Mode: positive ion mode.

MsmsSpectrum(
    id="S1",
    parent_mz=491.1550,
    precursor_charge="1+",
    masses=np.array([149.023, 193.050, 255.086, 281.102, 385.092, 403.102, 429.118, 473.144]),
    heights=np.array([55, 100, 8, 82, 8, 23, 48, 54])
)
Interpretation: Composition C24H27O11+; not identified further. RT = 7.6 min.
Peak formulas, by exact mass: 149.023 = C8H5O3+ | 193.050 = C10H9O4+ | 255.086 = C12H15O6+ | 281.102 = C14H17O6+ | 385.092 = C20H17O8+ (C4H10O3 lost) | 403.102 = C20H19O9+ (C4H8O2 lost) | 429.118 = C22H21O9+ (C2H6O2 lost) | 473.144 = C24H25O10+ (H2O lost)

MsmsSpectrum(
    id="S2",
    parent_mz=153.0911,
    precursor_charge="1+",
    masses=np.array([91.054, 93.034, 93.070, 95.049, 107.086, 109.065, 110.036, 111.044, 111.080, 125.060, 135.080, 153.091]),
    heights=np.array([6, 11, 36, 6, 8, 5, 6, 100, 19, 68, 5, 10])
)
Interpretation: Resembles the [M+H]+ spectrum of 2-Methyl-5-(prop-1-en-2-yl)cyclohex-3-enone (C=C(C)C1C=CC(C)C(=O)C1, m/z 151.1117); the precursor differs by +O -CH2. Formula C9H12O2, [M+H]+. Treat the relationship as a lead only. RT = 4.4 min.
Peak formulas, by exact mass: 91.054 = C7H7+ (C2H6O2 lost) | 93.034 = C6H5O+ (C3H8O lost) | 93.070 = C7H9+ (C2H4O2 lost) | 95.049 = C6H7O+ (C3H6O lost) | 107.086 = C8H11+ (CH2O2 lost) | 109.065 = C7H9O+ (C2H4O lost) | 111.044 = C6H7O2+ (C3H6 lost) | 111.080 = C7H11O+ (C2H2O lost) | 125.060 = C7H9O2+ (C2H4 lost) | 135.080 = C9H11O+ (H2O lost) | 153.091 = C9H13O2+ (precursor)

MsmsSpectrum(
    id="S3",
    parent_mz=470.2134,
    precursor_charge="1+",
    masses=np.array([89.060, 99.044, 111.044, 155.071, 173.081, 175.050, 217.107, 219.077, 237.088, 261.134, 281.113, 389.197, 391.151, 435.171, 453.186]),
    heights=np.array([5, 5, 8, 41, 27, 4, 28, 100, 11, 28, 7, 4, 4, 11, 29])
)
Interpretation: Composition C21H32N3O9+; not identified further. RT = 7.5 min.
Peak formulas, by exact mass: 89.060 = C4H9O2+ | 99.044 = C5H7O2+ | 111.044 = C6H7O2+ | 155.071 = C8H11O3+ | 173.081 = C8H13O4+ | 175.050 = C9H7N2O2+ | 217.107 = C10H17O5+ | 219.077 = C11H11N2O3+ | 237.088 = C11H13N2O4+ | 261.134 = C12H21O6+ | 281.113 = C13H17N2O5+ (C8H15NO4 lost) | 391.151 = C19H23N2O7+ (C2H9NO2 lost) | 453.186 = C21H29N2O9+ (NH3 lost)

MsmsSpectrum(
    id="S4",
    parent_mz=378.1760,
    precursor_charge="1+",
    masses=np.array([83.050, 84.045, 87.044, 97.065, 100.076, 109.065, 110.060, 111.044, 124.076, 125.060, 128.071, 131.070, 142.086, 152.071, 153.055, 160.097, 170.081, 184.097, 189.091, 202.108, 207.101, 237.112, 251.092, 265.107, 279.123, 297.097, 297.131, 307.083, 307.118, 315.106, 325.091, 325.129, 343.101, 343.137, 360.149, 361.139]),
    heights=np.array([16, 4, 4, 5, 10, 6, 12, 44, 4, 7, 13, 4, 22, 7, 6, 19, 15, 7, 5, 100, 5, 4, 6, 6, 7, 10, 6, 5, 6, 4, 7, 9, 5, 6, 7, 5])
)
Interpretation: Best ion formula, uncertain: C16H28NO9+. RT = 3.8 min.
Peak formulas, by exact mass: 83.050 = C5H7O+ | 84.045 = C4H6NO+ | 87.044 = C4H7O2+ | 97.065 = C6H9O+ | 100.076 = C5H10NO+ | 109.065 = C7H9O+ | 110.060 = C6H8NO+ | 111.044 = C6H7O2+ | 124.076 = C7H10NO+ | 125.060 = C7H9O2+ | 128.071 = C6H10NO2+ | 131.070 = C6H11O3+ | 142.086 = C7H12NO2+ | 152.071 = C8H10NO2+ | 153.055 = C8H9O3+ | 160.097 = C7H14NO3+ | 170.081 = C8H12NO3+ | 184.097 = C9H14NO3+ (C7H14O6 lost) | 189.091 = C12H13O2+ (C4H15NO7 lost) | 202.108 = C9H16NO4+ (C7H12O5 lost) | 207.101 = C12H15O3+ (C4H13NO6 lost) | 237.112 = C13H17O4+ (C3H11NO5 lost) | 251.092 = C13H15O5+ (C3H13NO4 lost) | 265.107 = C14H17O5+ (C2H11NO4 lost) | 279.123 = C15H19O5+ (CH9NO4 lost) | 297.097 = C14H17O7+ (C2H11NO2 lost) | 307.118 = C16H19O6+ (H9NO3 lost) | 325.129 = C16H21O7+ (2 H2O + NH3 lost)

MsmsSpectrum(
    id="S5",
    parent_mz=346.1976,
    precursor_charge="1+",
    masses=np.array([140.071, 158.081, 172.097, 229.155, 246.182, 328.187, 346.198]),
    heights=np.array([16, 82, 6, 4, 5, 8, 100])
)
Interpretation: Likely formula C15H27N3O6 ([M+H]+, ion C15H28N3O6+). RT = 1.0 min.
Candidates for C15H27N3O6 [M+H]+, with the chance of each: O=C(O)CCC(=O)NCCCCNCCCNC(=O)CCC(=O)O (in silico), p=22% | not listed, p=78%
Peak formulas, by exact mass: 140.071 = C7H10NO2+ | 158.081 = C7H12NO3+ (C8H16N2O3 lost) | 172.097 = C8H14NO3+ (C7H14N2O3 lost) | 229.155 = C11H21N2O3+ (C4H7NO3 lost) | 246.182 = C11H24N3O3+ (C4H4O3 lost) | 328.187 = C15H26N3O5+ (H2O lost) | 346.198 = C15H28N3O6+ (precursor)

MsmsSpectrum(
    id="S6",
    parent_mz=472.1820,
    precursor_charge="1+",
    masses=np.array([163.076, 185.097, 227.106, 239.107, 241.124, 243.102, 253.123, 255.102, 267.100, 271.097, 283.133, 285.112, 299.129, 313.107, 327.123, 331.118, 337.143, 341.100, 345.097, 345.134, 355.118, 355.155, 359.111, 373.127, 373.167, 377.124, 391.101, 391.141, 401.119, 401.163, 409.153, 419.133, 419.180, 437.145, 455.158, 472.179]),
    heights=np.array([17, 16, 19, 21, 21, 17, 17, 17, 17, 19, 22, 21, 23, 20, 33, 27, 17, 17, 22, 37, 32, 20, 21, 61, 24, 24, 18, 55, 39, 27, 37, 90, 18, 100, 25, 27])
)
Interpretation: Likely formula C21H26O11 ([M+NH4]+, ion C21H30NO11+). RT = 4.1 min.
Peak formulas, by exact mass: 163.076 = C10H11O2+ | 185.097 = C13H13O+ | 227.106 = C15H15O2+ | 239.107 = C16H15O2+ | 241.124 = C16H17O2+ | 243.102 = C15H15O3+ | 253.123 = C17H17O2+ | 255.102 = C16H15O3+ | 283.133 = C18H19O3+ (C3H11NO8 lost) | 299.129 = C18H19O4+ (C3H11NO7 lost) | 313.107 = C18H17O5+ (C3H13NO6 lost) | 327.123 = C19H19O5+ (C2H11NO6 lost) | 331.118 = C18H19O6+ (C3H11NO5 lost) | 345.097 = C18H17O7+ (C3H13NO4 lost) | 345.134 = C19H21O6+ (C2H9NO5 lost) | 355.118 = C20H19O6+ (CH11NO5 lost) | 373.127 = C20H21O7+ (CH9NO4 lost) | 377.124 = C19H21O8+ (C2H9NO3 lost) | 419.180 = C18H29NO10+• | 437.145 = C21H25O10+ (H2O + NH3 lost) | 472.179 = C21H30NO11+ (precursor)

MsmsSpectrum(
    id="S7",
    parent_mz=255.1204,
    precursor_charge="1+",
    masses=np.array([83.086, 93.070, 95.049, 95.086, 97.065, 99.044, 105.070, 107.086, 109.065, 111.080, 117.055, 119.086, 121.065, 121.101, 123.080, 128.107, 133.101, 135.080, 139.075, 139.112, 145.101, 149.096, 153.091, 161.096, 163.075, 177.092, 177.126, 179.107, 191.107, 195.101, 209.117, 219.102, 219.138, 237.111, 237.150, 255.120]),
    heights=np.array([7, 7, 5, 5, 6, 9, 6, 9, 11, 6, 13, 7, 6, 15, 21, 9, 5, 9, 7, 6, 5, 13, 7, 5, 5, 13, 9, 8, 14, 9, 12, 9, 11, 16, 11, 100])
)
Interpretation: Likely formula C11H20O5 ([M+Na]+, ion C11H20NaO5+). This ion alone may not settle the call. RT = 5.4 min.
Peak formulas, by exact mass: 83.086 = C6H11+ (C5H9NaO5 lost) | 93.070 = C7H9+ (C4H11NaO5 lost) | 95.049 = C6H7O+ (C5H13NaO4 lost) | 95.086 = C7H11+ (C4H9NaO5 lost) | 97.065 = C6H9O+ (C5H11NaO4 lost) | 99.044 = C5H7O2+ (C6H13NaO3 lost) | 105.070 = C8H9+ (C3H11NaO5 lost) | 107.086 = C8H11+ (C3H9NaO5 lost) | 109.065 = C7H9O+ (C4H11NaO4 lost) | 111.080 = C7H11O+ (C4H9NaO4 lost) | 117.055 = C5H9O3+ (C6H11NaO2 lost) | 119.086 = C9H11+ (C2H9NaO5 lost) | 121.065 = C8H9O+ (C3H11NaO4 lost) | 121.101 = C9H13+ (C2H7NaO5 lost) | 123.080 = C8H11O+ (C3H9NaO4 lost) | 133.101 = C10H13+ (CH7NaO5 lost) | 135.080 = C9H11O+ (C2H9NaO4 lost) | 139.075 = C8H11O2+ (C3H9NaO3 lost) | 139.112 = C9H15O+ (C2H5NaO4 lost) | 149.096 = C10H13O+ (CH7NaO4 lost) | 153.091 = C9H13O2+ (C2H7NaO3 lost) | 161.096 = C11H13O+ (H7NaO4 lost) | 163.075 = C10H11O2+ (CH9NaO3 lost) | 177.092 = C11H13O2+ (H7NaO3 lost) | 179.107 = C11H15O2+ (H5NaO3 lost) | 195.101 = C11H15O3+ (H5NaO2 lost) | 255.120 = C11H20NaO5+ (precursor)

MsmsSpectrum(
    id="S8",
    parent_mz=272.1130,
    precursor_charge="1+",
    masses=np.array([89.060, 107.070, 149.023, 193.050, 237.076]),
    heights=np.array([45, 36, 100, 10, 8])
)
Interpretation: Composition C12H18NO6+; not identified further. RT = 4.5 min.
Peak formulas, by exact mass: 89.060 = C4H9O2+ (C8H9NO4 lost) | 107.070 = C4H11O3+ (C8H7NO3 lost) | 149.023 = C8H5O3+ (C4H13NO3 lost) | 193.050 = C10H9O4+ (C2H9NO2 lost) | 237.076 = C12H13O5+ (H2O + NH3 lost)

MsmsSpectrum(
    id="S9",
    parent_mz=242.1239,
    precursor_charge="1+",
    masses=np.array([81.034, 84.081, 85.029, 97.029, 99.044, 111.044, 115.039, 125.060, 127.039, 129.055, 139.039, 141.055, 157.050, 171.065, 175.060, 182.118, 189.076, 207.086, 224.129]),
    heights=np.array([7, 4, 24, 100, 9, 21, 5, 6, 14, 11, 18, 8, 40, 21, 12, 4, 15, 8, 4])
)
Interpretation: Composition C8H20NO7+; not identified further. This ion alone may not settle the call. RT = 0.7 min.
Peak formulas, by exact mass: 81.034 = C5H5O+ (C3H15NO6 lost) | 84.081 = C5H10N+ (C3H10O7 lost) | 85.029 = C4H5O2+ (C4H15NO5 lost) | 97.029 = C5H5O2+ (C3H15NO5 lost) | 99.044 = C5H7O2+ (C3H13NO5 lost) | 111.044 = C6H7O2+ (C2H13NO5 lost) | 115.039 = C5H7O3+ (C3H13NO4 lost) | 125.060 = C7H9O2+ (CH11NO5 lost) | 127.039 = C6H7O3+ (C2H13NO4 lost) | 129.055 = C6H9O3+ (C2H11NO4 lost) | 139.039 = C7H7O3+ (CH13NO4 lost) | 141.055 = C7H9O3+ (CH11NO4 lost) | 157.050 = C7H9O4+ (CH11NO3 lost) | 171.065 = C8H11O4+ (H9NO3 lost) | 175.060 = C7H11O5+ (CH9NO2 lost) | 189.076 = C8H13O5+ (2 H2O + NH3 lost) | 207.086 = C8H15O6+ (H2O + NH3 lost)

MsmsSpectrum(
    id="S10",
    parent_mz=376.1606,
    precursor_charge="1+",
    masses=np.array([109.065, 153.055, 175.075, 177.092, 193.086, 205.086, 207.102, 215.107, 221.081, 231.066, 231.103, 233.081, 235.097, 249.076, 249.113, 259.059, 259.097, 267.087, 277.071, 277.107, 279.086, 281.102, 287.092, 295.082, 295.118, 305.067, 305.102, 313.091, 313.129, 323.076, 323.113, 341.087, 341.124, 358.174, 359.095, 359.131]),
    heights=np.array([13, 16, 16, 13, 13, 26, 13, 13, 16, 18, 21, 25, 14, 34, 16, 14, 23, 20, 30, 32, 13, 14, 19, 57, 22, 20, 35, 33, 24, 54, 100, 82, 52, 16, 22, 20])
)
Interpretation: Likely formula C16H22O9 ([M+NH4]+, ion C16H26NO9+). RT = 2.5 min.
Peak formulas, by exact mass: 109.065 = C7H9O+ | 153.055 = C8H9O3+ | 175.075 = C11H11O2+ | 177.092 = C11H13O2+ (C5H13NO7 lost) | 193.086 = C11H13O3+ (C5H13NO6 lost) | 205.086 = C12H13O3+ (C4H13NO6 lost) | 207.102 = C12H15O3+ (C4H11NO6 lost) | 215.107 = C14H15O2+ (C2H11NO7 lost) | 231.066 = C13H11O4+ (C3H15NO5 lost) | 233.081 = C13H13O4+ (C3H13NO5 lost) | 235.097 = C13H15O4+ (C3H11NO5 lost) | 249.076 = C13H13O5+ (C3H13NO4 lost) | 249.113 = C14H17O4+ (C2H9NO5 lost) | 259.097 = C15H15O4+ (CH11NO5 lost) | 267.087 = C13H15O6+ (C3H11NO3 lost) | 277.071 = C14H13O6+ (C2H13NO3 lost) | 277.107 = C15H17O5+ (CH9NO4 lost) | 279.086 = C14H15O6+ (C2H11NO3 lost) | 281.102 = C14H17O6+ (C2H9NO3 lost) | 287.092 = C16H15O5+ (H11NO4 lost) | 295.082 = C14H15O7+ (C2H11NO2 lost) | 295.118 = C15H19O6+ (CH7NO3 lost) | 305.102 = C16H17O6+ (H9NO3 lost) | 313.091 = C14H17O8+ (C2H9NO lost) | 313.129 = C15H21O7+ (CH5NO2 lost) | 323.113 = C16H19O7+ (2 H2O + NH3 lost) | 341.124 = C16H21O8+ (H2O + NH3 lost)

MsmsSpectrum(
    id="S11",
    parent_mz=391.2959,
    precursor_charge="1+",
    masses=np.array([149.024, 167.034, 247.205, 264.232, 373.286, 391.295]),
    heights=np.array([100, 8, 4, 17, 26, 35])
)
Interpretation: Composition C23H39N2O3+; not identified further. RT = 7.8 min.
Peak formulas, by exact mass: 149.024 = C8H5O3+ | 247.205 = C17H27O+ (C6H12N2O2 lost) | 264.232 = C17H30NO+ (C6H9NO2 lost) | 373.286 = C23H37N2O2+ (H2O lost) | 391.295 = C23H39N2O3+ (precursor)

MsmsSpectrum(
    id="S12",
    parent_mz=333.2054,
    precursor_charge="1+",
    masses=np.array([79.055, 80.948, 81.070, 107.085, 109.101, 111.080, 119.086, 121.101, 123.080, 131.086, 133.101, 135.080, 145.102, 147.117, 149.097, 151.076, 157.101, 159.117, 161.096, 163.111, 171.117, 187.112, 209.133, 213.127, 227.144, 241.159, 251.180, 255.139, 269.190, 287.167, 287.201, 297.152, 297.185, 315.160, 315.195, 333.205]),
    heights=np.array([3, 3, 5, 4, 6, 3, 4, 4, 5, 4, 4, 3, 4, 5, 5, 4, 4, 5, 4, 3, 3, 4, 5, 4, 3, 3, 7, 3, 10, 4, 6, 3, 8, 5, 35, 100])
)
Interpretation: Best ion formula, uncertain: C20H29O4+. RT = 8.3 min.
Peak formulas, by exact mass: 79.055 = C6H7+ | 81.070 = C6H9+ | 107.085 = C8H11+ | 109.101 = C8H13+ | 111.080 = C7H11O+ | 119.086 = C9H11+ | 121.101 = C9H13+ | 123.080 = C8H11O+ | 131.086 = C10H11+ | 133.101 = C10H13+ | 135.080 = C9H11O+ (C11H18O3 lost) | 145.102 = C11H13+ (C9H16O4 lost) | 147.117 = C11H15+ (C9H14O4 lost) | 149.097 = C10H13O+ (C10H16O3 lost) | 151.076 = C9H11O2+ (C11H18O2 lost) | 157.101 = C12H13+ (C8H16O4 lost) | 159.117 = C12H15+ (C8H14O4 lost) | 161.096 = C11H13O+ (C9H16O3 lost) | 163.111 = C11H15O+ (C9H14O3 lost) | 171.117 = C13H15+ (C7H14O4 lost) | 187.112 = C13H15O+ (C7H14O3 lost) | 213.127 = C15H17O+ (C5H12O3 lost) | 227.144 = C16H19O+ (C4H10O3 lost) | 241.159 = C17H21O+ (C3H8O3 lost) | 251.180 = C19H23+ (CH6O4 lost) | 269.190 = C19H25O+ (CH2O2 + H2O lost) | 287.201 = C19H27O2+ (CH2O2 lost) | 297.185 = C20H25O2+ (2 H2O lost) | 315.195 = C20H27O3+ (H2O lost) | 333.205 = C20H29O4+ (precursor)

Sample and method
Source given for the study: environmental samples
Mass spectrometer: Q Exactive
Material: reef water dissolved organic matter
Setting: coral reef
Study: Moorea2021 Diel PearlJam Recharge
